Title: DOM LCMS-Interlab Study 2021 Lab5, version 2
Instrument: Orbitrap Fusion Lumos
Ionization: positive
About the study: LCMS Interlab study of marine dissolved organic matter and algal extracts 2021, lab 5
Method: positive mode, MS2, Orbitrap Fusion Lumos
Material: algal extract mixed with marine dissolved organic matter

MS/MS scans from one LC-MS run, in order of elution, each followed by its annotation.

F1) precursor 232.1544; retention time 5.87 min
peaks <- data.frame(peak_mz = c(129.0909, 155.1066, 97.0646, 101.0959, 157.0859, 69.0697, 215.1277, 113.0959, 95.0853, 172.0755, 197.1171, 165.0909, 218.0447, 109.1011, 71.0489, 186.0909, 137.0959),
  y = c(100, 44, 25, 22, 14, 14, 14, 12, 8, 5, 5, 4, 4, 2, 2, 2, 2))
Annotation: Ion formula C11H22NO4+; adduct and structure open. Confidence 1.00.
Fragment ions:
- 215.1277 = C11H19O4+ (NH3 lost)
- 197.1171 = C11H17O3+ (H2O + NH3 lost)
- 157.0859 = C8H13O3+ (C3H9NO lost)
- 155.1066 = C9H15O2+ (C2H7NO2 lost)
- 129.0909 = C7H13O2+
- 113.0959 = C7H13O+
- 101.0959 = C6H13O+
- 97.0646 = C6H9O+
- 95.0853 = C7H11+
- 69.0697 = C5H9+

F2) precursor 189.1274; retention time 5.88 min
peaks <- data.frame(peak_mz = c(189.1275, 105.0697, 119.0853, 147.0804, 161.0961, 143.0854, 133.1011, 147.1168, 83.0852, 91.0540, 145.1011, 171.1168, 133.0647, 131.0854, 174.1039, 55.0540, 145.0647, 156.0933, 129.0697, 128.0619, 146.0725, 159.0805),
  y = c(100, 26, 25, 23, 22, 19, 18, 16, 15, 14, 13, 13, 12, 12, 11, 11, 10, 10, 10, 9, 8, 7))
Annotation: Ion formula C13H17O+; adduct and structure open. Confidence 1.00.
Fragment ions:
- 189.1275 = C13H17O+ (precursor)
- 174.1039 = C12H14O+•
- 171.1168 = C13H15+ (H2O lost)
- 161.0961 = C11H13O+ (C2H4 lost)
- 159.0805 = C11H11O+ (C2H6 lost)
- 156.0933 = C12H12+•
- 147.1168 = C11H15+ (C2H2O lost)
- 147.0804 = C10H11O+ (C3H6 lost)
- 146.0725 = C10H10O+•
- 145.1011 = C11H13+ (C2H4O lost)
- 145.0647 = C10H9O+ (C3H8 lost)
- 143.0854 = C11H11+ (C2H6O lost)
- 133.1011 = C10H13+ (C3H4O lost)
- 133.0647 = C9H9O+ (C4H8 lost)
- 131.0854 = C10H11+ (C3H6O lost)
- 129.0697 = C10H9+ (C3H8O lost)
- 128.0619 = C10H8+•
- 119.0853 = C9H11+ (C4H6O lost)
- 105.0697 = C8H9+ (C5H8O lost)
- 91.0540 = C7H7+ (C6H10O lost)
- 83.0852 = C6H11+
- 55.0540 = C4H7+

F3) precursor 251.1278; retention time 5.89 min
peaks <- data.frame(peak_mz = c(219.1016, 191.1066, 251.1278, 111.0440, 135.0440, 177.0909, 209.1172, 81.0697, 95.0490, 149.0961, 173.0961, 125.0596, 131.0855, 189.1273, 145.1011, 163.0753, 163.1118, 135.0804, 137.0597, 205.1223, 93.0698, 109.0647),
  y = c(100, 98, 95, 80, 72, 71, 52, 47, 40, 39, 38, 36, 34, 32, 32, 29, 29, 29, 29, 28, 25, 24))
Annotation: Ion formula C14H19O4+; adduct and structure open. Confidence 1.00.
Fragment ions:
- 251.1278 = C14H19O4+ (precursor)
- 219.1016 = C13H15O3+ (CH4O lost)
- 209.1172 = C12H17O3+ (C2H2O lost)
- 205.1223 = C13H17O2+ (CH2O2 lost)
- 191.1066 = C12H15O2+ (C2H4O2 lost)
- 189.1273 = C13H17O+ (CH2O3 lost)
- 177.0909 = C11H13O2+ (C3H6O2 lost)
- 173.0961 = C12H13O+ (C2H6O3 lost)
- 163.1118 = C11H15O+ (C3H4O3 lost)
- 163.0753 = C10H11O2+ (C4H8O2 lost)
- 149.0961 = C10H13O+
- 145.1011 = C11H13+
- 137.0597 = C8H9O2+
- 135.0804 = C9H11O+
- 135.0440 = C8H7O2+
- 131.0855 = C10H11+
- 125.0596 = C7H9O2+
- 111.0440 = C6H7O2+
- 109.0647 = C7H9O+
- 95.0490 = C6H7O+
- 93.0698 = C7H9+
- 81.0697 = C6H9+

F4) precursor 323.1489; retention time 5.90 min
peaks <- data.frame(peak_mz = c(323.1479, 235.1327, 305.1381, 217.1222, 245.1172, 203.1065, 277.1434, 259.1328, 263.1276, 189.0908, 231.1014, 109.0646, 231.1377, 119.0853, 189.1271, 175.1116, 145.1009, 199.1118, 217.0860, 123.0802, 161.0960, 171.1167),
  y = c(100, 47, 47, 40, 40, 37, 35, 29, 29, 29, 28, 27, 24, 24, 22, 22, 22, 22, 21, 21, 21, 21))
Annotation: Ion C17H23O6+, likely [M+H]+ of C17H22O6; structure open. Confidence 0.87.
Fragment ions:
- 323.1479 = C17H23O6+ (precursor)
- 305.1381 = C17H21O5+ (H2O lost)
- 277.1434 = C16H21O4+ (CH2O2 lost)
- 263.1276 = C15H19O4+ (C2H4O2 lost)
- 259.1328 = C16H19O3+ (CH2O2 + H2O lost)
- 245.1172 = C15H17O3+ (C2H6O3 lost)
- 235.1327 = C14H19O3+ (C3H4O3 lost)
- 231.1377 = C15H19O2+ (C2H4O4 lost)
- 231.1014 = C14H15O3+ (C3H8O3 lost)
- 217.1222 = C14H17O2+
- 217.0860 = C13H13O3+
- 203.1065 = C13H15O2+
- 199.1118 = C14H15O+
- 189.1271 = C13H17O+
- 189.0908 = C12H13O2+
- 175.1116 = C12H15O+
- 171.1167 = C13H15+
- 161.0960 = C11H13O+
- 145.1009 = C11H13+
- 123.0802 = C8H11O+
- 119.0853 = C9H11+
- 109.0646 = C7H9O+

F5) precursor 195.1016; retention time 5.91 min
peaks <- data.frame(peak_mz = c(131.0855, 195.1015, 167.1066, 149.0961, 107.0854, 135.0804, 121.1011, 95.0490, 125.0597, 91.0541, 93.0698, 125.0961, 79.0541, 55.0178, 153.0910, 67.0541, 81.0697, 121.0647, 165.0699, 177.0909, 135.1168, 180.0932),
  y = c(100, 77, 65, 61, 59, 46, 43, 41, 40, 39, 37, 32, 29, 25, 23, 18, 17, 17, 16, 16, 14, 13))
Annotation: Ion formula C11H15O3+; adduct and structure open. Confidence 1.00.
Fragment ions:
- 195.1015 = C11H15O3+ (precursor)
- 177.0909 = C11H13O2+ (H2O lost)
- 167.1066 = C10H15O2+ (CO lost)
- 153.0910 = C9H13O2+ (C2H2O lost)
- 149.0961 = C10H13O+ (CH2O2 lost)
- 135.0804 = C9H11O+ (C2H4O2 lost)
- 131.0855 = C10H11+ (CH2O2 + H2O lost)
- 125.0961 = C8H13O+ (C3H2O2 lost)
- 125.0597 = C7H9O2+ (C4H6O lost)
- 121.1011 = C9H13+ (C2H2O3 lost)
- 121.0647 = C8H9O+ (C3H6O2 lost)
- 107.0854 = C8H11+ (C3H4O3 lost)
- 95.0490 = C6H7O+
- 93.0698 = C7H9+
- 91.0541 = C7H7+
- 81.0697 = C6H9+
- 79.0541 = C6H7+
- 67.0541 = C5H7+
- 55.0178 = C3H3O+

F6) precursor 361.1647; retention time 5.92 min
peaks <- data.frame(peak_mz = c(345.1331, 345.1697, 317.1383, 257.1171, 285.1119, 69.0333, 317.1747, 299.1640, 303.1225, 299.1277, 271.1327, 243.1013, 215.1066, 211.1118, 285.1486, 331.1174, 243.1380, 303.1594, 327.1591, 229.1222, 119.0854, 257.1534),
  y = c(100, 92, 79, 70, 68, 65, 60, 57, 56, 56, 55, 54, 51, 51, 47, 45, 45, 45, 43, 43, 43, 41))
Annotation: Ion formula C20H25O6+; adduct and structure open. Confidence 0.99.
Fragment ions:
- 345.1331 = C19H21O6+ (CH4 lost)
- 331.1174 = C18H19O6+ (C2H6 lost)
- 317.1747 = C19H25O4+ (CO2 lost)
- 317.1383 = C18H21O5+ (C2H4O lost)
- 303.1594 = C18H23O4+ (C2H2O2 lost)
- 303.1225 = C17H19O5+ (C3H6O lost)
- 299.1640 = C19H23O3+ (CH2O3 lost)
- 299.1277 = C18H19O4+ (C2H6O2 lost)
- 285.1486 = C18H21O3+ (C2H4O3 lost)
- 285.1119 = C17H17O4+ (C3H8O2 lost)
- 271.1327 = C17H19O3+ (C3H6O3 lost)
- 257.1534 = C17H21O2+
- 257.1171 = C16H17O3+
- 243.1380 = C16H19O2+
- 243.1013 = C15H15O3+
- 229.1222 = C15H17O2+
- 215.1066 = C14H15O2+
- 211.1118 = C15H15O+
- 119.0854 = C9H11+
- 69.0333 = C4H5O+

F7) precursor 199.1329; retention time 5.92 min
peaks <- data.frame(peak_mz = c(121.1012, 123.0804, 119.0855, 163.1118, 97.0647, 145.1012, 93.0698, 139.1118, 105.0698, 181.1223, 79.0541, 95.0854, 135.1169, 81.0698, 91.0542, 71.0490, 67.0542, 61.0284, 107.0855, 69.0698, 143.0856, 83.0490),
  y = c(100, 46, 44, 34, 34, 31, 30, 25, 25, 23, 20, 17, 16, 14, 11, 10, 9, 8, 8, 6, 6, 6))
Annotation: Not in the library, but it fragments like 3-hydroxy-8-undecenoic acid (CCC=CCCCCC(O)CC(=O)O) offset by -2.0157 = -H2. Ion C11H19O3+, neutral C11H18O3. The formula is firmer than the structure.
Fragment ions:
- 181.1223 = C11H17O2+ (H2O lost)
- 163.1118 = C11H15O+ (2 H2O lost)
- 145.1012 = C11H13+ (3 H2O lost)
- 139.1118 = C9H15O+ (C2H4O2 lost)
- 135.1169 = C10H15+ (CH2O2 + H2O lost)
- 123.0804 = C8H11O+ (C3H8O2 lost)
- 121.1012 = C9H13+ (C2H6O3 lost)
- 119.0855 = C9H11+ (C2H8O3 lost)
- 107.0855 = C8H11+ (C3H8O3 lost)
- 105.0698 = C8H9+ (C3H10O3 lost)
- 97.0647 = C6H9O+
- 95.0854 = C7H11+
- 93.0698 = C7H9+
- 91.0542 = C7H7+
- 83.0490 = C5H7O+
- 81.0698 = C6H9+
- 79.0541 = C6H7+
- 71.0490 = C4H7O+
- 69.0698 = C5H9+
- 67.0542 = C5H7+

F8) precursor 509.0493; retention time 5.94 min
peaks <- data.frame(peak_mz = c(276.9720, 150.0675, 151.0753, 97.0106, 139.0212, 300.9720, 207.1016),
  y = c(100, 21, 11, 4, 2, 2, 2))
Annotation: No annotation.

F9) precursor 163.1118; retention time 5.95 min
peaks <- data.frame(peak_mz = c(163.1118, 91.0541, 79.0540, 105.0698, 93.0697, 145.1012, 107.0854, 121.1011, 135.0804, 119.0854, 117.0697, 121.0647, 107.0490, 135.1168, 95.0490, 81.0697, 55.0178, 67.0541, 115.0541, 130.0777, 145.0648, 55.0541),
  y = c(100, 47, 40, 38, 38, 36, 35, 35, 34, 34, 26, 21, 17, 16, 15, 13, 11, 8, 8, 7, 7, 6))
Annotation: Level 3: related to the [M+H-2H2O]+ ion of Dihydrojasmonic Acid, CCCCCC1C(=O)CCC1CC(=O)O, with -CH2 (-14.0157 Da). That gives C11H15O+. The link is tentative. May be an in-source fragment of F3.
Fragment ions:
- 163.1118 = C11H15O+ (precursor)
- 145.1012 = C11H13+ (H2O lost)
- 135.1168 = C10H15+ (CO lost)
- 135.0804 = C9H11O+ (C2H4 lost)
- 130.0777 = C10H10+•
- 121.1011 = C9H13+ (C2H2O lost)
- 121.0647 = C8H9O+ (C3H6 lost)
- 119.0854 = C9H11+ (C2H4O lost)
- 117.0697 = C9H9+ (C2H6O lost)
- 107.0854 = C8H11+ (C3H4O lost)
- 107.0490 = C7H7O+ (C4H8 lost)
- 105.0698 = C8H9+ (C3H6O lost)
- 95.0490 = C6H7O+ (C5H8 lost)
- 93.0697 = C7H9+ (C4H6O lost)
- 91.0541 = C7H7+ (C4H8O lost)
- 81.0697 = C6H9+ (C5H6O lost)
- 79.0540 = C6H7+ (C5H8O lost)
- 67.0541 = C5H7+ (C6H8O lost)
- 55.0541 = C4H7+
- 55.0178 = C3H3O+

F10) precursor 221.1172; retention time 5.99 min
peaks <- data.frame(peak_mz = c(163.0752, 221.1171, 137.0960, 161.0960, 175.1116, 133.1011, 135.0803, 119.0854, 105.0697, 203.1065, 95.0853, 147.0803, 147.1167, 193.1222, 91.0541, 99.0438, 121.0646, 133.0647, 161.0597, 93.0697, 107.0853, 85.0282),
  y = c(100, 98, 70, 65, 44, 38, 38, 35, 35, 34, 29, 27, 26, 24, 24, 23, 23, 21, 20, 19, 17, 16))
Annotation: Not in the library, but it fragments like Eremofortin B (CC(C)=C1CC2(C)C(=CC1=O)C1OC1C(O)C2C) offset by -28.0313 = -C2H4. Formula C13H16O3, [M+H]+. The formula is firmer than the structure.
Fragment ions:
- 221.1171 = C13H17O3+ (precursor)
- 203.1065 = C13H15O2+ (H2O lost)
- 193.1222 = C12H17O2+ (CO lost)
- 175.1116 = C12H15O+ (CH2O2 lost)
- 163.0752 = C10H11O2+ (C3H6O lost)
- 161.0960 = C11H13O+ (C2H4O2 lost)
- 161.0597 = C10H9O2+ (C3H8O lost)
- 147.1167 = C11H15+ (C2H2O3 lost)
- 147.0803 = C10H11O+ (C3H6O2 lost)
- 137.0960 = C9H13O+ (C4H4O2 lost)
- 135.0803 = C9H11O+ (C4H6O2 lost)
- 133.1011 = C10H13+ (C3H4O3 lost)
- 133.0647 = C9H9O+ (C4H8O2 lost)
- 121.0646 = C8H9O+
- 119.0854 = C9H11+
- 107.0853 = C8H11+
- 105.0697 = C8H9+
- 95.0853 = C7H11+
- 93.0697 = C7H9+
- 91.0541 = C7H7+

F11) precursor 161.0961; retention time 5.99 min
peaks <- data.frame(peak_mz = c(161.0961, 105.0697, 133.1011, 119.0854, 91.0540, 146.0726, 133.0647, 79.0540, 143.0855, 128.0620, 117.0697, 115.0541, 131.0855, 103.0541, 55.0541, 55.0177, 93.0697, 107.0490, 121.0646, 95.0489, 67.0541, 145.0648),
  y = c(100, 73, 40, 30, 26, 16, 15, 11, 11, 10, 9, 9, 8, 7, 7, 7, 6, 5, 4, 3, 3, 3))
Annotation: Ion formula C11H13O+; adduct and structure open. Confidence 1.00.
Fragment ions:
- 161.0961 = C11H13O+ (precursor)
- 146.0726 = C10H10O+•
- 143.0855 = C11H11+ (H2O lost)
- 133.1011 = C10H13+ (CO lost)
- 133.0647 = C9H9O+ (C2H4 lost)
- 131.0855 = C10H11+ (CH2O lost)
- 128.0620 = C10H8+•
- 121.0646 = C8H9O+ (C3H4 lost)
- 119.0854 = C9H11+ (C2H2O lost)
- 117.0697 = C9H9+ (C2H4O lost)
- 115.0541 = C9H7+ (C2H6O lost)
- 107.0490 = C7H7O+ (C4H6 lost)
- 105.0697 = C8H9+ (C3H4O lost)
- 103.0541 = C8H7+ (C3H6O lost)
- 95.0489 = C6H7O+ (C5H6 lost)
- 93.0697 = C7H9+ (C4H4O lost)
- 91.0540 = C7H7+ (C4H6O lost)
- 79.0540 = C6H7+ (C5H6O lost)
- 55.0541 = C4H7+
- 55.0177 = C3H3O+

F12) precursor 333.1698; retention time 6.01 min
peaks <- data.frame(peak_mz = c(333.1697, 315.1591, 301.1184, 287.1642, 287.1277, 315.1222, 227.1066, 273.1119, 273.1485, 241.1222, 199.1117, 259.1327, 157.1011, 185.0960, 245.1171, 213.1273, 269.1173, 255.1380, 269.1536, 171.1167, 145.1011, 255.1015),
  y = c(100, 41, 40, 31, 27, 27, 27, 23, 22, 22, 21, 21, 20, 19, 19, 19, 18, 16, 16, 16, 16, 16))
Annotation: Ion formula C19H25O5+; adduct and structure open. Confidence 0.99.
Fragment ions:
- 333.1697 = C19H25O5+ (precursor)
- 315.1591 = C19H23O4+ (H2O lost)
- 287.1642 = C18H23O3+ (CH2O2 lost)
- 287.1277 = C17H19O4+ (C2H6O lost)
- 273.1485 = C17H21O3+ (C2H4O2 lost)
- 273.1119 = C16H17O4+ (C3H8O lost)
- 269.1536 = C18H21O2+ (CH2O2 + H2O lost)
- 269.1173 = C17H17O3+ (C2H8O2 lost)
- 259.1327 = C16H19O3+ (C3H6O2 lost)
- 255.1380 = C17H19O2+ (C2H6O3 lost)
- 255.1015 = C16H15O3+ (C3H10O2 lost)
- 245.1171 = C15H17O3+ (C4H8O2 lost)
- 241.1222 = C16H17O2+ (C3H8O3 lost)
- 227.1066 = C15H15O2+
- 213.1273 = C15H17O+
- 199.1117 = C14H15O+
- 185.0960 = C13H13O+
- 171.1167 = C13H15+
- 157.1011 = C12H13+
- 145.1011 = C11H13+

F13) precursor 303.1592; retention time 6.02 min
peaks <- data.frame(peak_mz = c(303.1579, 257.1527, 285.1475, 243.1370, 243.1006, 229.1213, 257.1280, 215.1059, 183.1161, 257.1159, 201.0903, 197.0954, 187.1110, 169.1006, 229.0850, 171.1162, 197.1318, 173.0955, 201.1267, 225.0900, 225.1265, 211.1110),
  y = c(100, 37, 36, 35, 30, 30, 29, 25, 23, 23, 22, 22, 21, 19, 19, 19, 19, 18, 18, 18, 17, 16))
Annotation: Ion formula C18H23O4+; adduct and structure open. Confidence 0.99.
Fragment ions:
- 303.1579 = C18H23O4+ (precursor)
- 285.1475 = C18H21O3+ (H2O lost)
- 257.1527 = C17H21O2+ (CH2O2 lost)
- 257.1159 = C16H17O3+ (C2H6O lost)
- 243.1370 = C16H19O2+ (C2H4O2 lost)
- 243.1006 = C15H15O3+ (C3H8O lost)
- 229.1213 = C15H17O2+ (C3H6O2 lost)
- 229.0850 = C14H13O3+ (C4H10O lost)
- 225.1265 = C16H17O+ (C2H6O3 lost)
- 225.0900 = C15H13O2+ (C3H10O2 lost)
- 215.1059 = C14H15O2+ (C4H8O2 lost)
- 211.1110 = C15H15O+ (C3H8O3 lost)
- 201.1267 = C14H17O+
- 201.0903 = C13H13O2+
- 197.1318 = C15H17+
- 197.0954 = C14H13O+
- 187.1110 = C13H15O+
- 183.1161 = C14H15+
- 173.0955 = C12H13O+
- 171.1162 = C13H15+
- 169.1006 = C13H13+

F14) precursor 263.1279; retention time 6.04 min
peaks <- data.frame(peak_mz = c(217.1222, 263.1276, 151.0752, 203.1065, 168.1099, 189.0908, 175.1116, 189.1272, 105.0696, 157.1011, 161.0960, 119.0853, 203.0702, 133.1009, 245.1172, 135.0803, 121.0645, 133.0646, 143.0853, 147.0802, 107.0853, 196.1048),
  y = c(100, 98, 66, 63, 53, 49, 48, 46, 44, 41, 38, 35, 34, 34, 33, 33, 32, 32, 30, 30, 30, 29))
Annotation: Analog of Terrecyclic Acid (C=C1C(=O)CC2C3CCC(C(=O)O)C12CC3(C)C); mass difference +13.9793, +O -H2. So [M+H]+ of C15H18O4. Treat the relationship as a lead only.
Fragment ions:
- 263.1276 = C15H19O4+ (precursor)
- 245.1172 = C15H17O3+ (H2O lost)
- 217.1222 = C14H17O2+ (CH2O2 lost)
- 203.1065 = C13H15O2+ (C2H4O2 lost)
- 189.1272 = C13H17O+ (C2H2O3 lost)
- 189.0908 = C12H13O2+ (C3H6O2 lost)
- 175.1116 = C12H15O+ (C3H4O3 lost)
- 161.0960 = C11H13O+
- 157.1011 = C12H13+
- 151.0752 = C9H11O2+
- 147.0802 = C10H11O+
- 143.0853 = C11H11+
- 135.0803 = C9H11O+
- 133.1009 = C10H13+
- 133.0646 = C9H9O+
- 121.0645 = C8H9O+
- 119.0853 = C9H11+
- 107.0853 = C8H11+
- 105.0696 = C8H9+

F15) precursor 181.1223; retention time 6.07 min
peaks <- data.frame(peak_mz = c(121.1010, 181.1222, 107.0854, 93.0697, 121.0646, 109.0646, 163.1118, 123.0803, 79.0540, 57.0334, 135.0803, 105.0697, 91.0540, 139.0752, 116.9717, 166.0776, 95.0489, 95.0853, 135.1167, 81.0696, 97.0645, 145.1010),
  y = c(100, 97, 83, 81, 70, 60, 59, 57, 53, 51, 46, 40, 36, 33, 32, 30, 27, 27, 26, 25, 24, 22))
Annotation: Ion formula C11H17O2+; adduct and structure open. Confidence 1.00.
Fragment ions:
- 181.1222 = C11H17O2+ (precursor)
- 163.1118 = C11H15O+ (H2O lost)
- 145.1010 = C11H13+ (2 H2O lost)
- 139.0752 = C8H11O2+ (C3H6 lost)
- 135.1167 = C10H15+ (CH2O2 lost)
- 135.0803 = C9H11O+ (C2H6O lost)
- 123.0803 = C8H11O+ (C3H6O lost)
- 121.1010 = C9H13+ (C2H4O2 lost)
- 121.0646 = C8H9O+ (C3H8O lost)
- 109.0646 = C7H9O+ (C4H8O lost)
- 107.0854 = C8H11+ (C3H6O2 lost)
- 105.0697 = C8H9+ (C3H8O2 lost)
- 97.0645 = C6H9O+ (C5H8O lost)
- 95.0853 = C7H11+ (C4H6O2 lost)
- 95.0489 = C6H7O+ (C5H10O lost)
- 93.0697 = C7H9+ (C4H8O2 lost)
- 91.0540 = C7H7+ (C4H10O2 lost)
- 81.0696 = C6H9+
- 79.0540 = C6H7+
- 57.0334 = C3H5O+

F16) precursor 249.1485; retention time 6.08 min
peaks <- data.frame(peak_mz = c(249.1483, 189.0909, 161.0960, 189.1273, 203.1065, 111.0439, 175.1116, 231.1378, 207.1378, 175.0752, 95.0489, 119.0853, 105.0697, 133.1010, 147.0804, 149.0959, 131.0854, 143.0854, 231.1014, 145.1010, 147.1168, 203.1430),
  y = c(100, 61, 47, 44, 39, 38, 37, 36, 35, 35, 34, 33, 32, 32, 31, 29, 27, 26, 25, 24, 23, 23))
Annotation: Ion C15H21O3+, likely [M+H]+ of C15H20O3; structure open. Confidence 0.85.
Possible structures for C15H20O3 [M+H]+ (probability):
- parthenolide, C=C1C(=O)OC2C1CCC(C)=CCCC1(C)OC21: 12%
- CC1=CCCC2(C)OC2CC2=C(C)C(=O)OC2C1: 3%
- CC1=CCC2=C(C)C(=O)OC2OCC(C)=CCC1: 3%
- other: 82%
Fragment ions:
- 249.1483 = C15H21O3+ (precursor)
- 231.1378 = C15H19O2+ (H2O lost)
- 207.1378 = C13H19O2+ (C2H2O lost)
- 203.1430 = C14H19O+ (CH2O2 lost)
- 203.1065 = C13H15O2+ (C2H6O lost)
- 189.1273 = C13H17O+ (C2H4O2 lost)
- 189.0909 = C12H13O2+ (C3H8O lost)
- 175.1116 = C12H15O+ (C3H6O2 lost)
- 175.0752 = C11H11O2+ (C4H10O lost)
- 161.0960 = C11H13O+ (C4H8O2 lost)
- 149.0959 = C10H13O+
- 147.1168 = C11H15+
- 147.0804 = C10H11O+
- 145.1010 = C11H13+
- 143.0854 = C11H11+
- 133.1010 = C10H13+
- 131.0854 = C10H11+
- 119.0853 = C9H11+
- 111.0439 = C6H7O2+
- 105.0697 = C8H9+
- 95.0489 = C6H7O+

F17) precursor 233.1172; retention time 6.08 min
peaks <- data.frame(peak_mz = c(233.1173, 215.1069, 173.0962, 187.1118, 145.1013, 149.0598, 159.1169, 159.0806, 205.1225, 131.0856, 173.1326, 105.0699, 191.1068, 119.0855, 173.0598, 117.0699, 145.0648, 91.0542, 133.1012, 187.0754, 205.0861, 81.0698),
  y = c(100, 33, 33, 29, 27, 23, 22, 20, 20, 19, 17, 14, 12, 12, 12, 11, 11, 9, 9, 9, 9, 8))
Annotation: Ion formula C14H17O3+; adduct and structure open. Confidence 1.00.
Fragment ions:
- 233.1173 = C14H17O3+ (precursor)
- 215.1069 = C14H15O2+ (H2O lost)
- 205.1225 = C13H17O2+ (CO lost)
- 205.0861 = C12H13O3+ (C2H4 lost)
- 191.1068 = C12H15O2+ (C2H2O lost)
- 187.1118 = C13H15O+ (CH2O2 lost)
- 187.0754 = C12H11O2+ (C2H6O lost)
- 173.0962 = C12H13O+ (C2H4O2 lost)
- 173.0598 = C11H9O2+ (C3H8O lost)
- 159.1169 = C12H15+ (C2H2O3 lost)
- 159.0806 = C11H11O+ (C3H6O2 lost)
- 149.0598 = C9H9O2+ (C5H8O lost)
- 145.1013 = C11H13+ (C3H4O3 lost)
- 145.0648 = C10H9O+ (C4H8O2 lost)
- 133.1012 = C10H13+
- 131.0856 = C10H11+
- 119.0855 = C9H11+
- 117.0699 = C9H9+
- 105.0699 = C8H9+
- 91.0542 = C7H7+
- 81.0698 = C6H9+

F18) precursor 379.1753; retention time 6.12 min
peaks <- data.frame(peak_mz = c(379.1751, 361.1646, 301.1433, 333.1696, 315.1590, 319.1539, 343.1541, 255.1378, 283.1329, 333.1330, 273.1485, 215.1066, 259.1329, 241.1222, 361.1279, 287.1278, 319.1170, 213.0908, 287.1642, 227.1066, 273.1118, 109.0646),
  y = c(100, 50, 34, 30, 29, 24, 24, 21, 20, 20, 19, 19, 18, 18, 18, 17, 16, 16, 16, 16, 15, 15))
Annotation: Ion C20H27O7+, likely [M+H]+ of C20H26O7; structure open. Confidence 0.86.
Fragment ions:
- 379.1751 = C20H27O7+ (precursor)
- 361.1646 = C20H25O6+ (H2O lost)
- 343.1541 = C20H23O5+ (2 H2O lost)
- 333.1696 = C19H25O5+ (CH2O2 lost)
- 333.1330 = C18H21O6+ (C2H6O lost)
- 319.1539 = C18H23O5+ (C2H4O2 lost)
- 319.1170 = C17H19O6+ (C3H8O lost)
- 315.1590 = C19H23O4+ (CH2O2 + H2O lost)
- 301.1433 = C18H21O4+ (C2H6O3 lost)
- 287.1642 = C18H23O3+ (C2H4O4 lost)
- 287.1278 = C17H19O4+ (C3H8O3 lost)
- 283.1329 = C18H19O3+ (C2H8O4 lost)
- 273.1485 = C17H21O3+
- 273.1118 = C16H17O4+
- 259.1329 = C16H19O3+
- 255.1378 = C17H19O2+
- 241.1222 = C16H17O2+
- 227.1066 = C15H15O2+
- 215.1066 = C14H15O2+
- 213.0908 = C14H13O2+
- 109.0646 = C7H9O+

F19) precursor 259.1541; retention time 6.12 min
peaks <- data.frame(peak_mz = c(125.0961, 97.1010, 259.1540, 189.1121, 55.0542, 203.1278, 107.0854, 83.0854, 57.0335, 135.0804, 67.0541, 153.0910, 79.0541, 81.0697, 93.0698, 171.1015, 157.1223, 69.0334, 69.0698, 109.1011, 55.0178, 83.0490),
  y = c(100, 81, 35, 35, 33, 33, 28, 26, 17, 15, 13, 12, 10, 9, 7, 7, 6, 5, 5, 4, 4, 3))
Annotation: Ion formula C13H23O5+; adduct and structure open. Class: Fatty Acyls. Confidence 1.00.
Fragment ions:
- 259.1540 = C13H23O5+ (precursor)
- 203.1278 = C10H19O4+ (C3H4O lost)
- 189.1121 = C9H17O4+ (C4H6O lost)
- 171.1015 = C9H15O3+ (C4H8O2 lost)
- 157.1223 = C9H17O2+
- 153.0910 = C9H13O2+
- 135.0804 = C9H11O+
- 125.0961 = C8H13O+
- 109.1011 = C8H13+
- 107.0854 = C8H11+
- 97.1010 = C7H13+
- 93.0698 = C7H9+
- 83.0854 = C6H11+
- 81.0697 = C6H9+
- 79.0541 = C6H7+
- 69.0698 = C5H9+
- 69.0334 = C4H5O+
- 67.0541 = C5H7+
- 57.0335 = C3H5O+
- 55.0542 = C4H7+

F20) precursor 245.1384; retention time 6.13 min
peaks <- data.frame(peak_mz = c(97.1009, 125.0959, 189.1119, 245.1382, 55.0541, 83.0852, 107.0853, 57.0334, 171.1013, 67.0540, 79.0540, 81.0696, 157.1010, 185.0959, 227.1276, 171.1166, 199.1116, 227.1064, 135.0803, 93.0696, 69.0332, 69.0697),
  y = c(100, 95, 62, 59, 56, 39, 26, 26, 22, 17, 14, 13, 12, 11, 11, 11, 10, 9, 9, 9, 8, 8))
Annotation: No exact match. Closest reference: Diethyl 2-methyl-3-oxosuccinate, CCOC(=O)C(=O)C(C)C(=O)OCC ([M+H]+ 203.0914), shifted by +42.0470 (+C3H6). That gives C12H20O5 ([M+H]+). Treat the relationship as a lead only.
Fragment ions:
- 245.1382 = C12H21O5+ (precursor)
- 189.1119 = C9H17O4+ (C3H4O lost)
- 171.1013 = C9H15O3+ (C3H6O2 lost)
- 135.0803 = C9H11O+
- 125.0959 = C8H13O+
- 107.0853 = C8H11+
- 97.1009 = C7H13+
- 93.0696 = C7H9+
- 83.0852 = C6H11+
- 81.0696 = C6H9+
- 79.0540 = C6H7+
- 69.0697 = C5H9+
- 69.0332 = C4H5O+
- 67.0540 = C5H7+
- 57.0334 = C3H5O+
- 55.0541 = C4H7+

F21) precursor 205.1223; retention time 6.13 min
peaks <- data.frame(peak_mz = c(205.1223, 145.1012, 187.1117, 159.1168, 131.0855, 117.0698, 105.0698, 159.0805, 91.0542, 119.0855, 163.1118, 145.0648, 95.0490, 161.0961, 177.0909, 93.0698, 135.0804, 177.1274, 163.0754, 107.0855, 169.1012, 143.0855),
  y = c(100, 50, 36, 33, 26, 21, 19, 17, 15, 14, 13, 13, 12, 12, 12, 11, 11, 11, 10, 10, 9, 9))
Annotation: Ion formula C13H17O2+; adduct and structure open. Confidence 1.00.
Fragment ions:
- 205.1223 = C13H17O2+ (precursor)
- 187.1117 = C13H15O+ (H2O lost)
- 177.1274 = C12H17O+ (CO lost)
- 177.0909 = C11H13O2+ (C2H4 lost)
- 169.1012 = C13H13+ (2 H2O lost)
- 163.1118 = C11H15O+ (C2H2O lost)
- 163.0754 = C10H11O2+ (C3H6 lost)
- 161.0961 = C11H13O+ (C2H4O lost)
- 159.1168 = C12H15+ (CH2O2 lost)
- 159.0805 = C11H11O+ (C2H6O lost)
- 145.1012 = C11H13+ (C2H4O2 lost)
- 145.0648 = C10H9O+ (C3H8O lost)
- 143.0855 = C11H11+ (C2H6O2 lost)
- 135.0804 = C9H11O+ (C4H6O lost)
- 131.0855 = C10H11+ (C3H6O2 lost)
- 119.0855 = C9H11+ (C4H6O2 lost)
- 117.0698 = C9H9+ (C4H8O2 lost)
- 107.0855 = C8H11+ (C5H6O2 lost)
- 105.0698 = C8H9+
- 95.0490 = C6H7O+
- 93.0698 = C7H9+
- 91.0542 = C7H7+

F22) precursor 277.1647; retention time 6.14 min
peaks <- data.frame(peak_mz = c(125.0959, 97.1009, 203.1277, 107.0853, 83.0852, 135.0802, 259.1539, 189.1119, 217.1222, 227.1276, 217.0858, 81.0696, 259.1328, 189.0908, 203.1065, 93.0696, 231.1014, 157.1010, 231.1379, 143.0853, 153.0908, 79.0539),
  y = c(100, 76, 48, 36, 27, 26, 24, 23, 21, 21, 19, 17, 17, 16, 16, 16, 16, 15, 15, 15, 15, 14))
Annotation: Ion C13H25O6+, likely [M+H]+ of C13H24O6; structure open. Confidence 0.96.
Possible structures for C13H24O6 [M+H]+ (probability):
- 9-O-(2,3-dihydroxypropyl) 1-O-methyl nonanedioate, COC(=O)CCCCCCCC(=O)OCC(O)CO (in silico): 7%
- other: 93%
Fragment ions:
- 259.1539 = C13H23O5+ (H2O lost)
- 227.1276 = C12H19O4+ (CH6O2 lost)
- 203.1277 = C10H19O4+ (C3H6O2 lost)
- 189.1119 = C9H17O4+ (C4H8O2 lost)
- 189.0908 = C12H13O2+ (CH12O4 lost)
- 157.1010 = C12H13+
- 143.0853 = C11H11+
- 135.0802 = C9H11O+
- 125.0959 = C8H13O+
- 107.0853 = C8H11+
- 97.1009 = C7H13+
- 93.0696 = C7H9+
- 83.0852 = C6H11+
- 81.0696 = C6H9+
- 79.0539 = C6H7+

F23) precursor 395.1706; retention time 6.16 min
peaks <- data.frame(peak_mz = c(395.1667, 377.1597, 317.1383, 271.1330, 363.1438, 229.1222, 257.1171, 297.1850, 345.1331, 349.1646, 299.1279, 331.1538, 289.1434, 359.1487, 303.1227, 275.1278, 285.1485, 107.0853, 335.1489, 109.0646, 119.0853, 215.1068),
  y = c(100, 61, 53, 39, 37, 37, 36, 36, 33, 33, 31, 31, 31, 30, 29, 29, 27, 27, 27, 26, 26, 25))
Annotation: Unassigned.

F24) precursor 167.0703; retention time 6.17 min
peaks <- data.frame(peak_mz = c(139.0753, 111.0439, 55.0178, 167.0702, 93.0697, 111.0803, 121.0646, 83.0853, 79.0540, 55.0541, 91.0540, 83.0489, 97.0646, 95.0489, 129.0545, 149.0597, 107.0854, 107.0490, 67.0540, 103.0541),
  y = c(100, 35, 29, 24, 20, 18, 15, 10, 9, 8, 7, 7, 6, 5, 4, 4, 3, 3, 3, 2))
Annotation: Ion formula C9H11O3+; adduct and structure open. Confidence 1.00.
Fragment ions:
- 167.0702 = C9H11O3+ (precursor)
- 139.0753 = C8H11O2+ (CO lost)
- 129.0545 = C6H9O3+ (C3H2 lost)
- 121.0646 = C8H9O+ (CH2O2 lost)
- 111.0803 = C7H11O+ (C2O2 lost)
- 111.0439 = C6H7O2+ (C3H4O lost)
- 97.0646 = C6H9O+ (C3H2O2 lost)
- 95.0489 = C6H7O+ (C3H4O2 lost)
- 93.0697 = C7H9+ (C2H2O3 lost)
- 91.0540 = C7H7+ (C2H4O3 lost)
- 83.0853 = C6H11+ (C3O3 lost)
- 83.0489 = C5H7O+ (C4H4O2 lost)
- 79.0540 = C6H7+ (C3H4O3 lost)
- 55.0541 = C4H7+
- 55.0178 = C3H3O+

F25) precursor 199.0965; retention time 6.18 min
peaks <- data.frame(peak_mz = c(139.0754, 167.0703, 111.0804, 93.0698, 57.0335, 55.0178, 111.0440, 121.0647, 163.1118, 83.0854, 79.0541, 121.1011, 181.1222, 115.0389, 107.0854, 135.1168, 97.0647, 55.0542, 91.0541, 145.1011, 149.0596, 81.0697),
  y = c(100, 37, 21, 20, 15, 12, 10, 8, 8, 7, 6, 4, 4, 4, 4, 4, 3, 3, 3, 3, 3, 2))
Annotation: Ion formula C10H15O4+; adduct and structure open. Confidence 1.00.
Fragment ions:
- 167.0703 = C9H11O3+ (CH4O lost)
- 139.0754 = C8H11O2+ (C2H4O2 lost)
- 121.0647 = C8H9O+ (C2H6O3 lost)
- 111.0804 = C7H11O+ (C3H4O3 lost)
- 111.0440 = C6H7O2+ (C4H8O2 lost)
- 93.0698 = C7H9+
- 83.0854 = C6H11+
- 79.0541 = C6H7+
- 57.0335 = C3H5O+
- 55.0178 = C3H3O+
